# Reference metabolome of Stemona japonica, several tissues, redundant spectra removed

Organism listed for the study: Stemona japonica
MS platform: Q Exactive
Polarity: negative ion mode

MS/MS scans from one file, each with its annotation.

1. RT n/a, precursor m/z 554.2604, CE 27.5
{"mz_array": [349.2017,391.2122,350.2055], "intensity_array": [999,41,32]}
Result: The ion is best explained as C27H40NO11-.
Peaks: m/z 391.2122 C22H31O6- | m/z 349.2017 C20H29O5-

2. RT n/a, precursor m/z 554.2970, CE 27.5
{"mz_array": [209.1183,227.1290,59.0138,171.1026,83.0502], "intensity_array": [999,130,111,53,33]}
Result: Level 4: C28H44NO10-.
Peaks: m/z 227.1290 C12H19O4- | m/z 209.1183 C12H17O3- | m/z 171.1026 C9H15O3- | m/z 59.0138 C2H3O2-

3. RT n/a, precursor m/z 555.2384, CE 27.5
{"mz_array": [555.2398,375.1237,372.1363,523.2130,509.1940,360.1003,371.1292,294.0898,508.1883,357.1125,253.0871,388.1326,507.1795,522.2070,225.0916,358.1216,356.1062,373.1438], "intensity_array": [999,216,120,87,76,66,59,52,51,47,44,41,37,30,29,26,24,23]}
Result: Level 4: C34H36O7 | [M-H]-.
Peaks: m/z 555.2398 precursor | m/z 523.2130 C33H31O6- | m/z 522.2070 C33H30O6-• | m/z 508.1883 C32H28O6-• | m/z 388.1326 C24H20O5-• | m/z 375.1237 C23H19O5- | m/z 373.1438 C24H21O4- | m/z 372.1363 C24H20O4-• | m/z 371.1292 C24H19O4- | m/z 360.1003 C22H16O5-• | m/z 358.1216 C23H18O4-• | m/z 357.1125 C23H17O4- | m/z 356.1062 C23H16O4-• | m/z 294.0898 C18H14O4-• | m/z 253.0871 C16H13O3- | m/z 225.0916 C15H13O2-

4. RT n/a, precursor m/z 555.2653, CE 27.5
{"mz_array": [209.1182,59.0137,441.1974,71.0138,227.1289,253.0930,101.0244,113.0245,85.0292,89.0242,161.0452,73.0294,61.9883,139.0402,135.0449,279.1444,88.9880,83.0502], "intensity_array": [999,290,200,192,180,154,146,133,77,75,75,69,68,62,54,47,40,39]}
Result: Best formula C23H42O12 as [M+HCOO]-; not identified further.
Peaks: m/z 441.1974 C18H33O12- | m/z 279.1444 C12H23O7- | m/z 253.0930 C9H17O8- | m/z 227.1289 C12H19O4- | m/z 209.1182 C12H17O3- | m/z 161.0452 C6H9O5- | m/z 139.0402 C7H7O3- | m/z 135.0449 C8H7O2- | m/z 113.0245 C5H5O3- | m/z 101.0244 C4H5O3- | m/z 89.0242 C3H5O3- | m/z 88.9880 C2HO4- | m/z 85.0292 C4H5O2- | m/z 73.0294 C3H5O2- | m/z 71.0138 C3H3O2- | m/z 59.0137 C2H3O2-

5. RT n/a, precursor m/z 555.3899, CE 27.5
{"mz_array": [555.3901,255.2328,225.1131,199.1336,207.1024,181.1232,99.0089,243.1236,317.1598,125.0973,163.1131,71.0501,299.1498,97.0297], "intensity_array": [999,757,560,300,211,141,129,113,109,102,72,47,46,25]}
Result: The ion is C31H55O8-. Likely class: Fatty Acyls. (p = 0.99).
Peaks: m/z 555.3901 precursor | m/z 317.1598 C15H25O7- | m/z 299.1498 C15H23O6- | m/z 255.2328 C16H31O2- | m/z 243.1236 C12H19O5- | m/z 225.1131 C12H17O4- | m/z 207.1024 C12H15O3- | m/z 199.1336 C11H19O3- | m/z 181.1232 C11H17O2- | m/z 163.1131 C11H15O- | m/z 125.0973 C8H13O- | m/z 99.0089 C4H3O3- | m/z 71.0501 C4H7O-

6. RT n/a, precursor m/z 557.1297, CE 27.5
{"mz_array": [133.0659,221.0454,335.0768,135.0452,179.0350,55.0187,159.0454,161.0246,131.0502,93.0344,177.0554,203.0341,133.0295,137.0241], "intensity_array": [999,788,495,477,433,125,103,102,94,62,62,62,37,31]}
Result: The ion is C27H25O13-. (p = 0.90).
Peaks: m/z 335.0768 C16H15O8- | m/z 221.0454 C11H9O5- | m/z 203.0341 C11H7O4- | m/z 179.0350 C9H7O4- | m/z 177.0554 C10H9O3- | m/z 161.0246 C9H5O3- | m/z 159.0454 C10H7O2- | m/z 135.0452 C8H7O2- | m/z 133.0659 C9H9O- | m/z 131.0502 C9H7O- | m/z 93.0344 C6H5O- | m/z 55.0187 C3H3O-

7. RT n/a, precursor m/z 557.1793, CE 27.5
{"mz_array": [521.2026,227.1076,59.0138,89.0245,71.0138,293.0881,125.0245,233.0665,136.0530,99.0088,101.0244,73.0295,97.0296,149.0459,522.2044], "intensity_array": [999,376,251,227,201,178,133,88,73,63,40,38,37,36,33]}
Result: Likely formula C26H34O11 ([M+Cl]-, ion C26H34ClO11-). (p = 0.99).
Candidates for C26H34O11 [M+Cl]-, with the chance of each: Cc1c(O)cc(CCc2ccccc2)cc1OC1OC(COC2OCC(O)(CO)C2O)C(O)C(O)C1O (in silico), p=0.19 | not listed, p=0.81
Peaks: m/z 521.2026 C26H33O11- | m/z 293.0881 C11H17O9- | m/z 233.0665 C9H13O7- | m/z 227.1076 C15H15O2- | m/z 125.0245 C6H5O3- | m/z 101.0244 C4H5O3- | m/z 99.0088 C4H3O3- | m/z 89.0245 C3H5O3- | m/z 71.0138 C3H3O2- | m/z 59.0138 C2H3O2-

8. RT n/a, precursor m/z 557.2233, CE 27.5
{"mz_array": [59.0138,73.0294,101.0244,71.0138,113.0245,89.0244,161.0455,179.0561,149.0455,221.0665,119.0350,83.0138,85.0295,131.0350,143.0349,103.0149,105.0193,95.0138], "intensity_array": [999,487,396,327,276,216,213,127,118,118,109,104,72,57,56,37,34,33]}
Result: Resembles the [M-H]- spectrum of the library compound (CC(=O)OCC1(O)C(OC(C)=O)CC2C(COC3OC(CO)C(O)C(O)C3OC(C)=O)=COC(OC(=O)CC(C)C)C21, m/z 603.2294); the precursor differs by -CH2O2. That gives C26H38O13 ([M-H]-). Treat the relationship as a lead only.
Peaks: m/z 221.0665 C8H13O7- | m/z 179.0561 C6H11O6- | m/z 161.0455 C6H9O5- | m/z 149.0455 C5H9O5- | m/z 143.0349 C6H7O4- | m/z 131.0350 C5H7O4- | m/z 119.0350 C4H7O4- | m/z 113.0245 C5H5O3- | m/z 101.0244 C4H5O3- | m/z 95.0138 C5H3O2- | m/z 89.0244 C3H5O3- | m/z 85.0295 C4H5O2- | m/z 83.0138 C4H3O2- | m/z 73.0294 C3H5O2- | m/z 71.0138 C3H3O2-
